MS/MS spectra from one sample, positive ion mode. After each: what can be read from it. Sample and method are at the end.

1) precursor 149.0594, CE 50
71.0161 : 0.20, 79.0541 : 0.46 = C6H7+ (loss of C3H2O2), 91.0542 : 0.29 = C7H7+ (loss of C2H2O2), 93.0697 : 1.00 = C7H9+ (loss of C2O2), 101.0543 : 0.22, 103.0545 : 0.77 = C8H7+ (loss of CH2O2), 121.0650 : 0.54 = C8H9O+ (loss of CO)
-> The ion is C9H9O2+. Confidence 1.00. Observed at 4.9 min.

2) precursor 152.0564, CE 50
109.0508 : 0.02 = C4H5N4+ (loss of HNCO), 110.0348 : 0.17 = C4H4N3O+ (loss of CH2N2), 128.0453 : 0.03, 135.0300 : 0.27 = C5H3N4O+ (loss of NH3), 152.0566 : 1.00 = C5H6N5O+ precursor
-> Putatively guanine (C5H5N5O, [M+H]+): Nc1nc(O)c2[nH]cnc2n1. Class: Imidazopyrimidines. Observed at 4.9 min.

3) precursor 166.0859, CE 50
103.0541 : 0.09 = C8H7+ (loss of CH5NO2), 120.0807 : 1.00 = C8H10N+ (loss of CH2O2)
-> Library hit: Phenylalanine; C9H11NO2; [M+H]+; NC(Cc1ccccc1)C(=O)O. Compound class: Carboxylic acids and derivatives. Observed at 4.9 min.

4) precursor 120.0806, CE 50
91.0541 : 0.03 = C7H7+ (loss of CH3N), 93.0698 : 0.07 = C7H9+ (loss of HCN), 103.0541 : 0.34 = C8H7+ (loss of NH3), 120.0807 : 1.00 = C8H10N+ precursor
-> The ion is C8H10N+. Possibly formed in the source. Confidence 1.00. Observed at 5.0 min.

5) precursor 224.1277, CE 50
60.0807 : 1.00 = C3H10N+, 91.0542 : 0.06 = C7H7+, 95.0489 : 0.26 = C6H7O+, 119.0491 : 0.37 = C8H7O+, 123.0439 : 0.98 = C7H7O2+, 147.0440 : 0.31 = C9H7O2+ (loss of C3H11NO), 165.0545 : 0.63 = C9H9O3+ (loss of C3H9N), 224.1278 : 0.35 = C12H18NO3+ precursor
-> The ion is C12H18NO3+. Likely class: Carboxylic acids and derivatives. Confidence 1.00. Observed at 5.0 min.

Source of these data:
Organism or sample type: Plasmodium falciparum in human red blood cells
MS platform: Thermo Orbitrap Exploris 240
Material: red blood cells
Strain: PfD7-GFP
Time: 12 h
Health: infected
Dose: 41 µM
Sample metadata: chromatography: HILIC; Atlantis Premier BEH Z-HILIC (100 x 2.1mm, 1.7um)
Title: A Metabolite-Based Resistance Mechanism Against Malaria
